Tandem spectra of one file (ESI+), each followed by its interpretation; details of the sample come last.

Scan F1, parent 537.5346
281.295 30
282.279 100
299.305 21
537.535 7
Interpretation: Ion formula C34H69N2O2+; adduct and structure open. Likely class: Fatty Acyls. Confidence 1.00. It comes off at 9.2 min.
Fragment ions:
  m/z 537.535 C34H69N2O2+ (precursor)
  m/z 299.305 C18H39N2O+
  m/z 282.279 C18H36NO+
  m/z 281.295 C18H37N2+

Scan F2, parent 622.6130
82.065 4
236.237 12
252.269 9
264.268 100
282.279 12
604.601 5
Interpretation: Fragments are those of a ceramide. Mass fits Cer 18:1;O2/22:0, C40H79NO3, as [M+H]+. It comes off at 9.3 min.
Fragment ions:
  m/z 604.601 C40H78NO2+ (loss of H2O)
  m/z 282.279 C18H36NO+
  m/z 264.268 C18H34N+
  m/z 252.269 C17H34N+
  m/z 236.237 C16H30N+

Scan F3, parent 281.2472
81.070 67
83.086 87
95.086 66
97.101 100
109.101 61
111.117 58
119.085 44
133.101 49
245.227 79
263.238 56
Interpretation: Ion formula C18H33O2+; adduct and structure open. Likely class: Fatty Acyls. Confidence 1.00. It comes off at 8.9 min.
Fragment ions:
  m/z 263.238 C18H31O+ (loss of H2O)
  m/z 245.227 C18H29+ (loss of 2 H2O)
  m/z 133.101 C10H13+
  m/z 119.085 C9H11+
  m/z 111.117 C8H15+
  m/z 109.101 C8H13+
  m/z 97.101 C7H13+
  m/z 95.086 C7H11+
  m/z 83.086 C6H11+
  m/z 81.070 C6H9+

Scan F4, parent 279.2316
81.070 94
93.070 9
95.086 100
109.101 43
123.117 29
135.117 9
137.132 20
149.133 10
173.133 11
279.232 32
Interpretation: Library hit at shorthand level: FA 18:3 | C18H30O2 | [M+H]+. It comes off at 8.4 min.
Fragment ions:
  m/z 279.232 C18H31O2+ (precursor)
  m/z 149.133 C11H17+
  m/z 137.132 C10H17+
  m/z 135.117 C10H15+
  m/z 123.117 C9H15+
  m/z 109.101 C8H13+
  m/z 95.086 C7H11+
  m/z 93.070 C7H9+
  m/z 81.070 C6H9+

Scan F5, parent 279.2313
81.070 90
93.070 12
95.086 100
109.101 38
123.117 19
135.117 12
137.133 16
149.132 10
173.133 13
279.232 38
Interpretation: FA 18:3, C18H30O2, [M+H]+ (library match). Class: fatty acid. It comes off at 8.5 min.
Fragment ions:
  m/z 279.232 C18H31O2+ (precursor)
  m/z 149.132 C11H17+
  m/z 137.133 C10H17+
  m/z 135.117 C10H15+
  m/z 123.117 C9H15+
  m/z 109.101 C8H13+
  m/z 95.086 C7H11+
  m/z 93.070 C7H9+
  m/z 81.070 C6H9+

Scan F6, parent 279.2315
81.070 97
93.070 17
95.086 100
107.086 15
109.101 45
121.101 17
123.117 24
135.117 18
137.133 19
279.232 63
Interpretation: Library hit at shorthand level: FA 18:3 | C18H30O2 | [M+H]+. Compound class: fatty acid. It comes off at 7.4 min.
Fragment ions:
  m/z 279.232 C18H31O2+ (precursor)
  m/z 137.133 C10H17+
  m/z 135.117 C10H15+
  m/z 123.117 C9H15+
  m/z 121.101 C9H13+
  m/z 109.101 C8H13+
  m/z 107.086 C8H11+
  m/z 95.086 C7H11+
  m/z 93.070 C7H9+
  m/z 81.070 C6H9+

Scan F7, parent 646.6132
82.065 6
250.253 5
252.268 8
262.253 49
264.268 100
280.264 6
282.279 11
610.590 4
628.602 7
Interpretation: Level 3: Cer 42:3;O2 | C42H79NO3 | [M+H]+. Sum composition; the individual chains are not resolved. It comes off at 7.9 min.
Fragment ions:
  m/z 628.602 C42H78NO2+ (loss of H2O)
  m/z 610.590 C42H76NO+ (loss of 2 H2O)
  m/z 282.279 C18H36NO+
  m/z 280.264 C18H34NO+
  m/z 264.268 C18H34N+
  m/z 262.253 C18H32N+
  m/z 252.268 C17H34N+
  m/z 250.253 C17H32N+
  m/z 82.065 C5H8N+

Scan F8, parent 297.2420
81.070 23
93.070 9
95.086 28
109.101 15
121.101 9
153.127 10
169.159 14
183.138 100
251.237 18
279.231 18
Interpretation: Ion formula C18H33O3+; adduct and structure open. Confidence 0.99. It comes off at 7.8 min.
Fragment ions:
  m/z 279.231 C18H31O2+ (loss of H2O)
  m/z 251.237 C17H31O+ (loss of CH2O2)
  m/z 183.138 C11H19O2+
  m/z 169.159 C11H21O+
  m/z 153.127 C10H17O+
  m/z 121.101 C9H13+
  m/z 109.101 C8H13+
  m/z 95.086 C7H11+
  m/z 93.070 C7H9+
  m/z 81.070 C6H9+

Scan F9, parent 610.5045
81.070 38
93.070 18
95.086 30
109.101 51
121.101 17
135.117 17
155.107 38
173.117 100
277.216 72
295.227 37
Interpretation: C36H68NO6+; most likely C36H64O6 as [M+NH4]+. No structure assigned. Confidence 0.97. It comes off at 7.3 min.
Fragment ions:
  m/z 295.227 C18H31O3+
  m/z 277.216 C18H29O2+
  m/z 173.117 C9H17O3+
  m/z 155.107 C9H15O2+
  m/z 135.117 C10H15+
  m/z 121.101 C9H13+
  m/z 109.101 C8H13+
  m/z 95.086 C7H11+
  m/z 93.070 C7H9+
  m/z 81.070 C6H9+

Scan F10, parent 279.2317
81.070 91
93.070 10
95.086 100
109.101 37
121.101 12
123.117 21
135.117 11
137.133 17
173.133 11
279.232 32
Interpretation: [M+H]+ of FA 18:3, C18H30O2; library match, given at the level the spectrum supports. It comes off at 7.6 min.
Fragment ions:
  m/z 279.232 C18H31O2+ (precursor)
  m/z 137.133 C10H17+
  m/z 135.117 C10H15+
  m/z 123.117 C9H15+
  m/z 121.101 C9H13+
  m/z 109.101 C8H13+
  m/z 95.086 C7H11+
  m/z 93.070 C7H9+
  m/z 81.070 C6H9+

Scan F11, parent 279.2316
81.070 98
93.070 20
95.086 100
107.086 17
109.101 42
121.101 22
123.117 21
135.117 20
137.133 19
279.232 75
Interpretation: [M+H]+ of FA 18:3, C18H30O2; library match, given at the level the spectrum supports. Belongs to fatty acid. It comes off at 7.3 min.
Fragment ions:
  m/z 279.232 C18H31O2+ (precursor)
  m/z 137.133 C10H17+
  m/z 135.117 C10H15+
  m/z 123.117 C9H15+
  m/z 121.101 C9H13+
  m/z 109.101 C8H13+
  m/z 107.086 C8H11+
  m/z 95.086 C7H11+
  m/z 93.070 C7H9+
  m/z 81.070 C6H9+

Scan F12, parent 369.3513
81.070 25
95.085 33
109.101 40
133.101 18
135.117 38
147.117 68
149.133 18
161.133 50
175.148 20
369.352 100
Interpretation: Ion formula C27H45+; adduct and structure open. Likely class: Steroids and steroid derivatives. Confidence 1.00. It comes off at 9.3 min.
Fragment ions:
  m/z 369.352 C27H45+ (precursor)
  m/z 175.148 C13H19+
  m/z 161.133 C12H17+
  m/z 149.133 C11H17+
  m/z 147.117 C11H15+
  m/z 135.117 C10H15+
  m/z 133.101 C10H13+
  m/z 109.101 C8H13+
  m/z 95.085 C7H11+
  m/z 81.070 C6H9+

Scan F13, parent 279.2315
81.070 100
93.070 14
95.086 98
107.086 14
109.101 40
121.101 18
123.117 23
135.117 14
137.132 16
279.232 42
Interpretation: C18H30O2, seen as [M+H]+: FA 18:3. (fatty acid) Co-elutes with F8, which gives this ion as a fragment: possibly formed in the source. It comes off at 7.8 min.
Fragment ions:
  m/z 279.232 C18H31O2+ (precursor)
  m/z 137.132 C10H17+
  m/z 135.117 C10H15+
  m/z 123.117 C9H15+
  m/z 121.101 C9H13+
  m/z 109.101 C8H13+
  m/z 107.086 C8H11+
  m/z 95.086 C7H11+
  m/z 93.070 C7H9+
  m/z 81.070 C6H9+

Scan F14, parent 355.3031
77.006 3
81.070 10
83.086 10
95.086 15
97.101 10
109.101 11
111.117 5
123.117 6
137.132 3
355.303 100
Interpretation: Best formula C22H42OS as [M+H]+; not identified further. It comes off at 7.2 min.
Fragment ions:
  m/z 355.303 C22H43OS+ (precursor)
  m/z 137.132 C10H17+
  m/z 123.117 C9H15+
  m/z 111.117 C8H15+
  m/z 109.101 C8H13+
  m/z 97.101 C7H13+
  m/z 95.086 C7H11+
  m/z 83.086 C6H11+
  m/z 81.070 C6H9+
  m/z 77.006 C2H5OS+

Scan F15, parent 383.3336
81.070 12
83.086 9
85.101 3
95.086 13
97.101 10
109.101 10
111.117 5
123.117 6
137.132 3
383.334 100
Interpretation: Formula only (level 4): ion C24H47OS+; adduct uncertain. It comes off at 7.6 min.
Fragment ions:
  m/z 383.334 C24H47OS+ (precursor)
  m/z 137.132 C10H17+
  m/z 123.117 C9H15+
  m/z 111.117 C8H15+
  m/z 109.101 C8H13+
  m/z 97.101 C7H13+
  m/z 95.086 C7H11+
  m/z 85.101 C6H13+
  m/z 83.086 C6H11+
  m/z 81.070 C6H9+

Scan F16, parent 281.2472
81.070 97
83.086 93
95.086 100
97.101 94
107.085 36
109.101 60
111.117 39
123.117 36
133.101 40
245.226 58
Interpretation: Ion formula C18H33O2+; adduct and structure open. Confidence 1.00. It comes off at 7.4 min.
Fragment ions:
  m/z 245.226 C18H29+ (loss of 2 H2O)
  m/z 133.101 C10H13+
  m/z 123.117 C9H15+
  m/z 111.117 C8H15+
  m/z 109.101 C8H13+
  m/z 107.085 C8H11+
  m/z 97.101 C7H13+
  m/z 95.086 C7H11+
  m/z 83.086 C6H11+
  m/z 81.070 C6H9+

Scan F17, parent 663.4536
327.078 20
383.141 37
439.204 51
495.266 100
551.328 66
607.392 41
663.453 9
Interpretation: [M+H]+ of Tris(2,4-di-tert-butylphenyl)phosphate (C42H63O4P); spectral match. CC(C)(C)c1ccc(OP(=O)(Oc2ccc(C(C)(C)C)cc2C(C)(C)C)Oc2ccc(C(C)(C)C)cc2C(C)(C)C)c(C(C)(C)C)c1. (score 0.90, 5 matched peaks). It comes off at 8.7 min.
Fragment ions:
  m/z 663.453 C42H64O4P+ (precursor)
  m/z 607.392 C38H56O4P+ (loss of C4H8)
  m/z 551.328 C34H48O4P+
  m/z 495.266 C30H40O4P+
  m/z 439.204 C26H32O4P+
  m/z 383.141 C22H24O4P+

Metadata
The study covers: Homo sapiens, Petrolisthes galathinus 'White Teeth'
MS platform: Q Exactive
Sample: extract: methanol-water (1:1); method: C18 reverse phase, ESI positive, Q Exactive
Dataset: phase2 1000 teeth
Tags: Teeth, Stains
